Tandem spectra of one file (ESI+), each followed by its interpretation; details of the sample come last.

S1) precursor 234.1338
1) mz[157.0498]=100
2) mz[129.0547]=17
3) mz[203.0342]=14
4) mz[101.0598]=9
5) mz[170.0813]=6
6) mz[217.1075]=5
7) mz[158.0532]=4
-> Likely formula C10H16O5 ([M+NH4]+, ion C10H20NO5+). (p = 0.95). RT 122 s.
Peak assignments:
  217.1075 = C10H17O5+ (NH3 lost)
  170.0813 = C8H12NO3+ (C2H8O2 lost)
  157.0498 = C7H9O4+ (C3H11NO lost)
  129.0547 = C6H9O3+
  101.0598 = C5H9O2+

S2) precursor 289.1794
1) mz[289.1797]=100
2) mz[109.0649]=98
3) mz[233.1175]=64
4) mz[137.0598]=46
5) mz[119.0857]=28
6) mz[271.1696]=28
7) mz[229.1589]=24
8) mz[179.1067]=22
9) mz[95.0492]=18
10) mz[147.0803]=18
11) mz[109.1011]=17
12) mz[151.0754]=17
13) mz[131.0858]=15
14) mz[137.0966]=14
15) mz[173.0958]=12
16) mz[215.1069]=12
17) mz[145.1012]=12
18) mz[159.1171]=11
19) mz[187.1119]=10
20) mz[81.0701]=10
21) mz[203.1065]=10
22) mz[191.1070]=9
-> The ion is C18H25O3+. (p = 1.00). RT 169 s.
Peak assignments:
  289.1797 = C18H25O3+ (precursor)
  271.1696 = C18H23O2+ (H2O lost)
  233.1175 = C14H17O3+ (C4H8 lost)
  229.1589 = C16H21O+ (C2H4O2 lost)
  215.1069 = C14H15O2+ (C4H10O lost)
  203.1065 = C13H15O2+ (C5H10O lost)
  191.1070 = C12H15O2+ (C6H10O lost)
  187.1119 = C13H15O+
  179.1067 = C11H15O2+
  173.0958 = C12H13O+
  159.1171 = C12H15+
  151.0754 = C9H11O2+
  147.0803 = C10H11O+
  145.1012 = C11H13+
  137.0966 = C9H13O+
  137.0598 = C8H9O2+
  131.0858 = C10H11+
  119.0857 = C9H11+
  109.1011 = C8H13+
  109.0649 = C7H9O+
  95.0492 = C6H7O+
  81.0701 = C6H9+

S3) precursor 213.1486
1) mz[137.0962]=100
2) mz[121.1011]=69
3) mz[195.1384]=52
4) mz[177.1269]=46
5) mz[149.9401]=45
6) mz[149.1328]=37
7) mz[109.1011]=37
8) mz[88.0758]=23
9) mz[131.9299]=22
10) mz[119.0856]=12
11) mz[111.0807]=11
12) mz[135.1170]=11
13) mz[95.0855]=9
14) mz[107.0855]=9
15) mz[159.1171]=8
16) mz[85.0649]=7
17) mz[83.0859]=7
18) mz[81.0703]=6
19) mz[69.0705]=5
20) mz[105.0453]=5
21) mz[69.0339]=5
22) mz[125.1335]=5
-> The ion is C12H21O3+. (p = 1.00). RT 171 s.
Peak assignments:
  195.1384 = C12H19O2+ (H2O lost)
  177.1269 = C12H17O+ (2 H2O lost)
  159.1171 = C12H15+ (3 H2O lost)
  149.1328 = C11H17+ (CH2O2 + H2O lost)
  137.0962 = C9H13O+ (C3H8O2 lost)
  135.1170 = C10H15+ (C2H6O3 lost)
  125.1335 = C9H17+ (C3H4O3 lost)
  121.1011 = C9H13+ (C3H8O3 lost)
  119.0856 = C9H11+ (C3H10O3 lost)
  111.0807 = C7H11O+
  109.1011 = C8H13+
  107.0855 = C8H11+
  95.0855 = C7H11+
  85.0649 = C5H9O+
  83.0859 = C6H11+
  81.0703 = C6H9+
  69.0705 = C5H9+
  69.0339 = C4H5O+

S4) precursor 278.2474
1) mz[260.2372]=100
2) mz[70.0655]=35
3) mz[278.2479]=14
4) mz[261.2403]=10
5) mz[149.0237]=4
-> Likely formula C18H31NO ([M+H]+, ion C18H32NO+). (p = 0.95). RT 179 s.
Peak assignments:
  278.2479 = C18H32NO+ (precursor)
  260.2372 = C18H30N+ (H2O lost)
  70.0655 = C4H8N+
Structure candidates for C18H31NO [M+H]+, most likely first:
  Lepadin B, CCCCC=CC=CC1CCCC2NC(C)C(O)CC12, p=21%
  CC(C=C1CN2CCCC2C(C)(O)C1)C1CCCCC1, p=7%
  CCC=CC1C=CC2CCCC2C1CCC(O)C(C)N, p=7%
  something else, p=65%

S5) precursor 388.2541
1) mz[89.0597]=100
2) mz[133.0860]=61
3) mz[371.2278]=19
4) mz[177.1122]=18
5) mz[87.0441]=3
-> Best structure, with high confidence: Octaethylene glycol, OCCOCCOCCOCCOCCOCCOCCOCCO (C16H34O9, [M+NH4]+). Likely class: Organooxygen compounds. (p = 0.90). RT 106 s.
Peak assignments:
  371.2278 = C16H35O9+ (NH3 lost)
  177.1122 = C8H17O4+ (piece *CCOCCOCCOCCO)
  133.0860 = C6H13O3+ (piece *CCOCCOCCO)
  89.0597 = C4H9O2+ (piece *CCOCCO)
Structure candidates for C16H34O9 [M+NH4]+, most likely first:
  Octaethylene glycol, OCCOCCOCCOCCOCCOCCOCCOCCO, p=90%
  something else, p=10%

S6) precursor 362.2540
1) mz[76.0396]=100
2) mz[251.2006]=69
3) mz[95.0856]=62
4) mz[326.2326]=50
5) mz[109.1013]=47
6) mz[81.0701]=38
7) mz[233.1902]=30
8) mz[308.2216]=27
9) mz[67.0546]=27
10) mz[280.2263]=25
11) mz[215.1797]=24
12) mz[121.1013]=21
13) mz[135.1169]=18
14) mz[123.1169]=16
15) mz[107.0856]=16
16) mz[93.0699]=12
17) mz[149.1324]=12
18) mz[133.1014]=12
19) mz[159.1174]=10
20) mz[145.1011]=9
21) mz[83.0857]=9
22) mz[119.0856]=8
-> Likely formula C18H35NO6 ([M+H]+, ion C18H36NO6+). Likely class: Carboxylic acids and derivatives. (p = 0.99). RT 144 s.
Peak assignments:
  326.2326 = C18H32NO4+ (2 H2O lost)
  308.2216 = C18H30NO3+ (3 H2O lost)
  280.2263 = C17H30NO2+ (CH6O4 lost)
  251.2006 = C16H27O2+
  233.1902 = C16H25O+
  215.1797 = C16H23+
  159.1174 = C12H15+
  149.1324 = C11H17+
  145.1011 = C11H13+
  135.1169 = C10H15+
  133.1014 = C10H13+
  123.1169 = C9H15+
  121.1013 = C9H13+
  119.0856 = C9H11+
  109.1013 = C8H13+
  107.0856 = C8H11+
  95.0856 = C7H11+
  93.0699 = C7H9+
  83.0857 = C6H11+
  81.0701 = C6H9+
  76.0396 = C2H6NO2+
  67.0546 = C5H7+
Structure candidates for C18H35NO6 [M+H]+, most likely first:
  O=C(O)CNC(=O)CCCCCCCC(O)C(O)CCCCCCO (in silico), p=16%
  something else, p=84%

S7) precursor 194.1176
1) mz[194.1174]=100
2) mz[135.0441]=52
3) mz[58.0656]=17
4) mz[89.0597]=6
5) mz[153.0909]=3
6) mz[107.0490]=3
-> Likely formula C11H16NO2 ([M]+, ion C11H16NO2+). (p = 0.87). RT 147 s.
Peak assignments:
  194.1174 = C11H16NO2+ (precursor)
  153.0909 = C9H13O2+ (C2H3N lost)
  135.0441 = C8H7O2+ (C3H9N lost)
  107.0490 = C7H7O+ (C4H9NO lost)
  58.0656 = C3H8N+
Structure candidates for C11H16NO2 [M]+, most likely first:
  (4-carboxyphenyl)methyl-trimethylazanium, C[N+](C)(C)Cc1ccc(C(=O)O)cc1, p=57%
  (3-carboxyphenyl)methyl-trimethylazanium, C[N+](C)(C)Cc1cccc(C(=O)O)c1, p=6%
  something else, p=37%

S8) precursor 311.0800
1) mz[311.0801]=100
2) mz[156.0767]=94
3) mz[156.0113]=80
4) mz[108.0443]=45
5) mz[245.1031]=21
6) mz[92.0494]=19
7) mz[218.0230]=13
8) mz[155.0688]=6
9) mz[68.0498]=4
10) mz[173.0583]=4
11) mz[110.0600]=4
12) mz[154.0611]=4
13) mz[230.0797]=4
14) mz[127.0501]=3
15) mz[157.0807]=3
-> Putatively Sulfadimethoxine (C12H14N4O4S, [M+H]+): COc1cc(NS(=O)(=O)c2ccc(N)cc2)nc(OC)n1 Could also be Sulfadoxine (COc1ncnc(NS(=O)(=O)c2ccc(N)cc2)c1OC). (Benzenoids > Benzene and substituted derivatives). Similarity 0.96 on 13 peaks. RT 155 s.
Peak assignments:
  311.0801 = C12H15N4O4S+ (precursor)
  245.1031 = C12H13N4O2+ (H2O2S lost)
  218.0230 = C6H8N3O4S+ (C6H7N lost)
  156.0767 = C6H10N3O2+
  156.0113 = C6H6NO2S+
  154.0611 = C6H8N3O2+
  127.0501 = C5H7N2O2+
  110.0600 = C6H8NO+
  108.0443 = C6H6NO+
  92.0494 = C6H6N+

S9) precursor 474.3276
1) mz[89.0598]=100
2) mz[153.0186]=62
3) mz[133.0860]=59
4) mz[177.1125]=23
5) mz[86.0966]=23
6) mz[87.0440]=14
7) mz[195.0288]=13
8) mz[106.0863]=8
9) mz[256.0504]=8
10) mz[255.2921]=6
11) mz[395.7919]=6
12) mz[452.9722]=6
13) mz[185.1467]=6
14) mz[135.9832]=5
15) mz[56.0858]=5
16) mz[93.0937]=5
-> The ion is C21H48NO10+. Likely class: Organooxygen compounds. (p = 0.98). RT 142 s.
Peak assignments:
  177.1125 = C8H17O4+
  153.0186 = C7H5O4+
  133.0860 = C6H13O3+
  89.0598 = C4H9O2+
  87.0440 = C4H7O2+

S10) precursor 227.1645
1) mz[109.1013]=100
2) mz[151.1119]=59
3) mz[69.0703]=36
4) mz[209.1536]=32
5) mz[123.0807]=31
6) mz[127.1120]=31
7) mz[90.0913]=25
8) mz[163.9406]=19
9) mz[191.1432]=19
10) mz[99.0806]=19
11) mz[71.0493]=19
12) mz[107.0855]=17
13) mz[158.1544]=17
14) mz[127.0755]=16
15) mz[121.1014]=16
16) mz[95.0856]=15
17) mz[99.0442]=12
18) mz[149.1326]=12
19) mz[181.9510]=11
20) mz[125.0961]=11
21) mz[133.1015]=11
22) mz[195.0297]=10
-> The ion is C13H23O3+. (p = 1.00). RT 131 s.
Peak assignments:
  209.1536 = C13H21O2+ (H2O lost)
  191.1432 = C13H19O+ (2 H2O lost)
  151.1119 = C10H15O+ (C3H8O2 lost)
  149.1326 = C11H17+ (C2H6O3 lost)
  133.1015 = C10H13+ (C3H10O3 lost)
  127.1120 = C8H15O+
  127.0755 = C7H11O2+
  125.0961 = C8H13O+
  123.0807 = C8H11O+
  121.1014 = C9H13+
  109.1013 = C8H13+
  107.0855 = C8H11+
  99.0806 = C6H11O+
  99.0442 = C5H7O2+
  95.0856 = C7H11+
  71.0493 = C4H7O+
  69.0703 = C5H9+

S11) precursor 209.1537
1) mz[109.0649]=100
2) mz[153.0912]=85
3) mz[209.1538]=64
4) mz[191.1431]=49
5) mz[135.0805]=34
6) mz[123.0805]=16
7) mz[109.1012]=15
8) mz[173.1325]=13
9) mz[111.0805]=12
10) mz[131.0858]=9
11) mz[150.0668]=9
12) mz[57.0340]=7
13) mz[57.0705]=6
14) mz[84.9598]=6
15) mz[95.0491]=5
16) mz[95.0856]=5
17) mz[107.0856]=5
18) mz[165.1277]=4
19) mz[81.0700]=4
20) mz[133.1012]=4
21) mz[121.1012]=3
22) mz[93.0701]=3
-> The ion is C13H21O2+. (p = 1.00). RT 163 s.
Peak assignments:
  209.1538 = C13H21O2+ (precursor)
  191.1431 = C13H19O+ (H2O lost)
  173.1325 = C13H17+ (2 H2O lost)
  165.1277 = C11H17O+ (C2H4O lost)
  153.0912 = C9H13O2+ (C4H8 lost)
  135.0805 = C9H11O+ (C4H10O lost)
  131.0858 = C10H11+ (C3H10O2 lost)
  123.0805 = C8H11O+ (C5H10O lost)
  111.0805 = C7H11O+ (C6H10O lost)
  109.1012 = C8H13+
  109.0649 = C7H9O+
  107.0856 = C8H11+
  95.0856 = C7H11+
  95.0491 = C6H7O+
  81.0700 = C6H9+
  57.0705 = C4H9+
  57.0340 = C3H5O+

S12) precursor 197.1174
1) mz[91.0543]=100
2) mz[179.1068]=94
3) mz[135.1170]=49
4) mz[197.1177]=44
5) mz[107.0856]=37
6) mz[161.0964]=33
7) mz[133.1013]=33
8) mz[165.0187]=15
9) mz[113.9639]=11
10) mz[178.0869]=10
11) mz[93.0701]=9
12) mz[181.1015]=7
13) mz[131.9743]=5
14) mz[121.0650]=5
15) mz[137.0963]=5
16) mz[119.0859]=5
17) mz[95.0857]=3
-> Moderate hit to Loliolide, CC1(C)CC(O)CC2(C)OC(=O)C=C12; C11H16O3 as [M+H]+. The formula is firmer than the structure. Class: Organoheterocyclic compounds > Benzofurans. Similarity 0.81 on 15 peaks. RT 125 s.
Peak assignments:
  197.1177 = C11H17O3+ (precursor)
  179.1068 = C11H15O2+ (H2O lost)
  161.0964 = C11H13O+ (2 H2O lost)
  137.0963 = C9H13O+ (C2H4O2 lost)
  135.1170 = C10H15+ (CH2O3 lost)
  133.1013 = C10H13+ (CH2O2 + H2O lost)
  121.0650 = C8H9O+ (C3H8O2 lost)
  119.0859 = C9H11+ (C2H6O3 lost)
  107.0856 = C8H11+ (C3H6O3 lost)
  95.0857 = C7H11+
  93.0701 = C7H9+
  91.0543 = C7H7+

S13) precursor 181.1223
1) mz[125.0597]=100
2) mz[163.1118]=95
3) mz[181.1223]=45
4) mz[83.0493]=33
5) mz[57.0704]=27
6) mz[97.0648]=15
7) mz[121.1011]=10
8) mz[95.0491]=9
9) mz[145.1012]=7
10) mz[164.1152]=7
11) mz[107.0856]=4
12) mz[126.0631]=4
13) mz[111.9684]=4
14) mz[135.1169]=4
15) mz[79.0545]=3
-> The ion is C11H17O2+. (p = 1.00). RT 118 s.
Peak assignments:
  181.1223 = C11H17O2+ (precursor)
  163.1118 = C11H15O+ (H2O lost)
  145.1012 = C11H13+ (2 H2O lost)
  125.0597 = C7H9O2+ (C4H8 lost)
  121.1011 = C9H13+ (C2H4O2 lost)
  107.0856 = C8H11+ (C3H6O2 lost)
  97.0648 = C6H9O+ (C5H8O lost)
  95.0491 = C6H7O+ (C5H10O lost)
  83.0493 = C5H7O+ (C6H10O lost)
  57.0704 = C4H9+

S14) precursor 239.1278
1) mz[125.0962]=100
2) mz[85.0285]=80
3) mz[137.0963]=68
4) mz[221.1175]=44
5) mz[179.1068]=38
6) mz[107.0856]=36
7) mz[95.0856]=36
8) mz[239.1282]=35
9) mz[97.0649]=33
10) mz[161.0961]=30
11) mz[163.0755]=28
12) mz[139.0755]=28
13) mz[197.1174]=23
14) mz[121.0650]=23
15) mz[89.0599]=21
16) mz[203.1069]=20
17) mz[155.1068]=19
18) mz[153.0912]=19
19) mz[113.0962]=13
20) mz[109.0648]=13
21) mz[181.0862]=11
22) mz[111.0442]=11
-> Likely formula C13H18O4 ([M+H]+, ion C13H19O4+). (p = 0.71). RT 158 s.
Peak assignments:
  239.1282 = C13H19O4+ (precursor)
  221.1175 = C13H17O3+ (H2O lost)
  203.1069 = C13H15O2+ (2 H2O lost)
  197.1174 = C11H17O3+ (C2H2O lost)
  181.0862 = C10H13O3+ (C3H6O lost)
  179.1068 = C11H15O2+ (C2H4O2 lost)
  163.0755 = C10H11O2+ (C3H8O2 lost)
  161.0961 = C11H13O+ (C2H6O3 lost)
  155.1068 = C9H15O2+ (C4H4O2 lost)
  153.0912 = C9H13O2+ (C4H6O2 lost)
  139.0755 = C8H11O2+
  137.0963 = C9H13O+
  125.0962 = C8H13O+
  121.0650 = C8H9O+
  113.0962 = C7H13O+
  111.0442 = C6H7O2+
  109.0648 = C7H9O+
  107.0856 = C8H11+
  97.0649 = C6H9O+
  95.0856 = C7H11+
  89.0599 = C4H9O2+
  85.0285 = C4H5O2+

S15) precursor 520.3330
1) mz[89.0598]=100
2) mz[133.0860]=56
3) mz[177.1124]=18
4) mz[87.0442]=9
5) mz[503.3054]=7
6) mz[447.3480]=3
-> C22H46O12, seen as [M+NH4]+. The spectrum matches undecaethylene glycol, OCCOCCOCCOCCOCCOCCOCCOCCOCCOCCOCCO (MSI level 2). Belongs to Organic oxygen compounds / Organooxygen compounds. RT 123 s.
Peak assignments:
  503.3054 = C22H47O12+ (NH3 lost)
  177.1124 = C8H17O4+ (piece *CCOCCOCCOCCO)
  133.0860 = C6H13O3+ (piece *CCOCCOCCO)
  89.0598 = C4H9O2+ (piece *CCOCCO)
  87.0442 = C4H7O2+

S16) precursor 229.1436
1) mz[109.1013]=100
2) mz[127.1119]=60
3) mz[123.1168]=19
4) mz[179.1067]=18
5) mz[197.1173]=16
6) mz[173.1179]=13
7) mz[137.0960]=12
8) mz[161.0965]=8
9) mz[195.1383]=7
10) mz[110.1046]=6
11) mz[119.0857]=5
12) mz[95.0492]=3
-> Likely formula C12H20O4 ([M+H]+, ion C12H21O4+). Likely class: Keto acids and derivatives. (p = 0.99). RT 168 s.
Peak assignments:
  197.1173 = C11H17O3+ (CH4O lost)
  179.1067 = C11H15O2+ (CH6O2 lost)
  173.1179 = C9H17O3+ (C3H4O lost)
  161.0965 = C11H13O+ (CH8O3 lost)
  137.0960 = C9H13O+ (C3H8O3 lost)
  127.1119 = C8H15O+
  123.1168 = C9H15+
  119.0857 = C9H11+
  109.1013 = C8H13+

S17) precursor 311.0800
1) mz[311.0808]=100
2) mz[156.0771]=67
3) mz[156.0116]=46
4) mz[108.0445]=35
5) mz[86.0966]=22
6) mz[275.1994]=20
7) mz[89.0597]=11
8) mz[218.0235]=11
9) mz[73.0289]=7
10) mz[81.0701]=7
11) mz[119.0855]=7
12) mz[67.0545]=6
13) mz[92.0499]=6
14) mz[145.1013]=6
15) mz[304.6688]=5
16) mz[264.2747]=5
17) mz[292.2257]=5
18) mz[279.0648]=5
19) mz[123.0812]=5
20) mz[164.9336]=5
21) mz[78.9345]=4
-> [M+H]+ of C12H14N4O4S: Sulfadimethoxine, COc1cc(NS(=O)(=O)c2ccc(N)cc2)nc(OC)n1, or an isomer much like it. Likely class: Benzene and substituted derivatives. (p = 0.94). RT 175 s.
Peak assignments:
  311.0808 = C12H15N4O4S+ (precursor)
  218.0235 = C6H8N3O4S+ (C6H7N lost)
  156.0771 = C6H10N3O2+
  156.0116 = C6H6NO2S+
  123.0812 = C8H11O+
  119.0855 = C9H11+
  108.0445 = C6H6NO+
  92.0499 = C6H6N+
  89.0597 = C4H9O2+
  81.0701 = C6H9+
  73.0289 = C3H5O2+
  67.0545 = C5H7+
Structure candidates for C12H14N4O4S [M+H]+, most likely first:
  Sulfadimethoxine, COc1cc(NS(=O)(=O)c2ccc(N)cc2)nc(OC)n1, p=38%
  sulphamoprine, COc1cc(OC)nc(NS(=O)(=O)c2ccc(N)cc2)n1, p=15%
  Sulfadoxine, COc1ncnc(NS(=O)(=O)c2ccc(N)cc2)c1OC, p=8%
  something else, p=39%

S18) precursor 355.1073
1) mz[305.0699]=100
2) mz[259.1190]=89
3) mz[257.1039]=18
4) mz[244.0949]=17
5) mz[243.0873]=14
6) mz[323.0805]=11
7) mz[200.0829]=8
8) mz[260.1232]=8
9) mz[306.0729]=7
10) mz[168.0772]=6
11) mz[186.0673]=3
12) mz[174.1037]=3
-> Likely formula C14H18N4O5S ([M+H]+, ion C14H19N4O5S+). (p = 0.97). RT 176 s.
Peak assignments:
  323.0805 = C13H15N4O4S+ (CH4O lost)
  305.0699 = C13H13N4O3S+ (CH6O2 lost)
  259.1190 = C13H15N4O2+ (CH4O3S lost)
  257.1039 = C13H13N4O2+ (CH6O3S lost)
  244.0949 = C12H12N4O2+•
  243.0873 = C12H11N4O2+
  200.0829 = C11H10N3O+
  168.0772 = C7H10N3O2+

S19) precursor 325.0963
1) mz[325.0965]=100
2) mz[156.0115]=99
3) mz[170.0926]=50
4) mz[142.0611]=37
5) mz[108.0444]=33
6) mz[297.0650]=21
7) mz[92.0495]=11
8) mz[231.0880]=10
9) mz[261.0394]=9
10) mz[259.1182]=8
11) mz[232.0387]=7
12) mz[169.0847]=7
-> Likely formula C13H16N4O4S ([M+H]+, ion C13H17N4O4S+). Likely class: Benzene and substituted derivatives. (p = 1.00). RT 175 s.
Peak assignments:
  325.0965 = C13H17N4O4S+ (precursor)
  297.0650 = C11H13N4O4S+ (C2H4 lost)
  259.1182 = C13H15N4O2+ (H2O2S lost)
  232.0387 = C7H10N3O4S+ (C6H7N lost)
  231.0880 = C11H11N4O2+ (C2H6O2S lost)
  170.0926 = C7H12N3O2+
  156.0115 = C6H6NO2S+
  142.0611 = C5H8N3O2+
  108.0444 = C6H6NO+
  92.0495 = C6H6N+
Structure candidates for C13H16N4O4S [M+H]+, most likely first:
  CCOc1nc(NS(=O)(=O)c2ccc(N)cc2)cc(OC)n1 (in silico), p=9%
  CCOc1cc(NS(=O)(=O)c2ccc(N)cc2)nc(OC)n1 (in silico), p=5%
  CCOc1cc(OC)nc(NS(=O)(=O)c2ccc(N)cc2)n1 (in silico), p=3%
  something else, p=83%

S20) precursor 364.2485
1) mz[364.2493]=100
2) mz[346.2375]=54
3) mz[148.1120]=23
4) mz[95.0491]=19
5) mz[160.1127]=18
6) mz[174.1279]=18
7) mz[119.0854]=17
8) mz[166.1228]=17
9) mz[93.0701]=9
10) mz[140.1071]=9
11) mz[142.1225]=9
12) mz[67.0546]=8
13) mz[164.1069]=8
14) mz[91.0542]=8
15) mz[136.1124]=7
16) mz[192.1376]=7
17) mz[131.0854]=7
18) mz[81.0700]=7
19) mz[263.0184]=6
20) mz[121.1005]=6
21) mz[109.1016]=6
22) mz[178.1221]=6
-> The ion is C21H34NO4+. (p = 0.99). RT 168 s.
Peak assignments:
  364.2493 = C21H34NO4+ (precursor)
  346.2375 = C21H32NO3+ (H2O lost)
  192.1376 = C12H18NO+
  178.1221 = C11H16NO+
  174.1279 = C12H16N+
  166.1228 = C10H16NO+
  164.1069 = C10H14NO+
  160.1127 = C11H14N+
  148.1120 = C10H14N+
  142.1225 = C8H16NO+
  140.1071 = C8H14NO+
  136.1124 = C9H14N+
  131.0854 = C10H11+
  121.1005 = C9H13+
  119.0854 = C9H11+
  109.1016 = C8H13+
  95.0491 = C6H7O+
  93.0701 = C7H9+
  91.0542 = C7H7+
  81.0700 = C6H9+
  67.0546 = C5H7+

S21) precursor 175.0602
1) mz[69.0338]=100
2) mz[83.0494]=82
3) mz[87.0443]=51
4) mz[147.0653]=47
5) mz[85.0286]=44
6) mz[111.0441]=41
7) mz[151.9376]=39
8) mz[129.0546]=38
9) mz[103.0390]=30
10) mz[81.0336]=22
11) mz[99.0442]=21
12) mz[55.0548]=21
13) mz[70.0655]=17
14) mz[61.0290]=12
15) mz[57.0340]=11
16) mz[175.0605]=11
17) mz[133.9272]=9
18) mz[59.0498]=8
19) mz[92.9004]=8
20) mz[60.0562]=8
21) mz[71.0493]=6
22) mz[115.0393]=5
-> Formula only (level 4): ion C7H11O5+; adduct uncertain. RT 162 s.
Peak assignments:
  175.0605 = C7H11O5+ (precursor)
  147.0653 = C6H11O4+ (CO lost)
  129.0546 = C6H9O3+ (CH2O2 lost)
  115.0393 = C5H7O3+ (C2H4O2 lost)
  111.0441 = C6H7O2+ (CH2O2 + H2O lost)
  103.0390 = C4H7O3+ (C3H4O2 lost)
  99.0442 = C5H7O2+ (C2H4O3 lost)
  87.0443 = C4H7O2+ (C3H4O3 lost)
  85.0286 = C4H5O2+ (C3H6O3 lost)
  83.0494 = C5H7O+ (C2H4O4 lost)
  81.0336 = C5H5O+ (C2H6O4 lost)
  71.0493 = C4H7O+
  69.0338 = C4H5O+
  61.0290 = C2H5O2+
  59.0498 = C3H7O+
  57.0340 = C3H5O+
  55.0548 = C4H7+

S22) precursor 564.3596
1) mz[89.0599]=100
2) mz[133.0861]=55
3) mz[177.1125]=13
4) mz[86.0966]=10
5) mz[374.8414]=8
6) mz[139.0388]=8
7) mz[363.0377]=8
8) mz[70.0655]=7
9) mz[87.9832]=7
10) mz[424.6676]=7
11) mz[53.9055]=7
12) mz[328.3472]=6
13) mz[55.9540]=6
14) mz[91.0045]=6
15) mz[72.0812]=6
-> Best structure, with high confidence: dodecaethylene glycol, OCCOCCOCCOCCOCCOCCOCCOCCOCCOCCOCCOCCO (C24H50O13, [M+NH4]+). Likely class: Organooxygen compounds. (p = 0.91). RT 127 s.
Peak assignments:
  177.1125 = C8H17O4+ (piece *CCOCCOCCOCCO)
  139.0388 = C7H7O3+
  133.0861 = C6H13O3+ (piece *CCOCCOCCO)
  89.0599 = C4H9O2+ (piece *CCOCCO)
Structure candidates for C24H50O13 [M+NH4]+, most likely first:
  dodecaethylene glycol, OCCOCCOCCOCCOCCOCCOCCOCCOCCOCCOCCOCCO, p=91%
  something else, p=9%

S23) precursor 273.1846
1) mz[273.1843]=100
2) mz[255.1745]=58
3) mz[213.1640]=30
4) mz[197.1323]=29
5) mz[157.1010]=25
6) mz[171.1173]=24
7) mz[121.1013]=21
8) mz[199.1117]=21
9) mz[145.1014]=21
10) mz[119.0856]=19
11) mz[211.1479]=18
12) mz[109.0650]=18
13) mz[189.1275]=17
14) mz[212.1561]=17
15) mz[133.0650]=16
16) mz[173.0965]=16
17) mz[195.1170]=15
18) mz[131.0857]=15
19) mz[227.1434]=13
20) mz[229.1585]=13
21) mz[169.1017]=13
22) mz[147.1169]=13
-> The ion is C18H25O2+. (p = 1.00). RT 173 s.
Peak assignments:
  273.1843 = C18H25O2+ (precursor)
  255.1745 = C18H23O+ (H2O lost)
  229.1585 = C16H21O+ (C2H4O lost)
  227.1434 = C16H19O+ (C2H6O lost)
  213.1640 = C16H21+ (C2H4O2 lost)
  212.1561 = C16H20+•
  211.1479 = C16H19+ (C2H6O2 lost)
  199.1117 = C14H15O+ (C4H10O lost)
  197.1323 = C15H17+ (C3H8O2 lost)
  195.1170 = C15H15+ (C3H10O2 lost)
  189.1275 = C13H17O+ (C5H8O lost)
  173.0965 = C12H13O+
  171.1173 = C13H15+
  169.1017 = C13H13+
  157.1010 = C12H13+
  147.1169 = C11H15+
  145.1014 = C11H13+
  133.0650 = C9H9O+
  131.0857 = C10H11+
  121.1013 = C9H13+
  119.0856 = C9H11+
  109.0650 = C7H9O+

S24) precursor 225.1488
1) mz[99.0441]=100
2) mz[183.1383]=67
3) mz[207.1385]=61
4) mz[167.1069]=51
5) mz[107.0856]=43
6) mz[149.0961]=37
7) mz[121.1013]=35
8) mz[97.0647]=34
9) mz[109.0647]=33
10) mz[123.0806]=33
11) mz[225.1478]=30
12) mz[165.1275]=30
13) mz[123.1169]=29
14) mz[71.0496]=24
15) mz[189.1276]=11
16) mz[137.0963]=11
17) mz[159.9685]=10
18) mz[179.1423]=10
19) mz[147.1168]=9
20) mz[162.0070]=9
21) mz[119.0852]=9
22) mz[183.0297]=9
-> The ion is C13H21O3+. (p = 1.00). RT 140 s.
Peak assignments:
  225.1478 = C13H21O3+ (precursor)
  207.1385 = C13H19O2+ (H2O lost)
  189.1276 = C13H17O+ (2 H2O lost)
  183.1383 = C11H19O2+ (C2H2O lost)
  179.1423 = C12H19O+ (CH2O2 lost)
  167.1069 = C10H15O2+ (C3H6O lost)
  165.1275 = C11H17O+ (C2H4O2 lost)
  149.0961 = C10H13O+ (C3H8O2 lost)
  147.1168 = C11H15+ (C2H6O3 lost)
  137.0963 = C9H13O+ (C4H8O2 lost)
  123.1169 = C9H15+
  123.0806 = C8H11O+
  121.1013 = C9H13+
  119.0852 = C9H11+
  109.0647 = C7H9O+
  107.0856 = C8H11+
  99.0441 = C5H7O2+
  97.0647 = C6H9O+
  71.0496 = C4H7O+

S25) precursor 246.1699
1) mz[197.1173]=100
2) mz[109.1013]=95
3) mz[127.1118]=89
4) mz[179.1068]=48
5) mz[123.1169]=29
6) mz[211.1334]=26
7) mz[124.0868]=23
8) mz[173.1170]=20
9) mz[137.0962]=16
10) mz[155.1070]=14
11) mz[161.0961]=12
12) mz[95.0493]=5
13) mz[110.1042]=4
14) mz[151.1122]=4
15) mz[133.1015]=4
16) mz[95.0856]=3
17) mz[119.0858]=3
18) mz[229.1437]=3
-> The ion is C12H24NO4+. Likely class: Keto acids and derivatives. (p = 1.00). RT 168 s.
Peak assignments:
  211.1334 = C12H19O3+ (H2O + NH3 lost)
  197.1173 = C11H17O3+ (CH7NO lost)
  179.1068 = C11H15O2+ (CH9NO2 lost)
  173.1170 = C9H17O3+ (C3H7NO lost)
  161.0961 = C11H13O+ (CH11NO3 lost)
  155.1070 = C9H15O2+ (C3H9NO2 lost)
  151.1122 = C10H15O+ (C2H9NO3 lost)
  137.0962 = C9H13O+
  127.1118 = C8H15O+
  123.1169 = C9H15+
  109.1013 = C8H13+
  95.0493 = C6H7O+

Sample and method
Source given for the study: environmental samples
Mass spectrometer: Q Exactive
Preparation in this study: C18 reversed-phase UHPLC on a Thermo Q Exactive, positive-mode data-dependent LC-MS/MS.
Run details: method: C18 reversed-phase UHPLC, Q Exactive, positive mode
Data set: EMP 500 Metabolomics
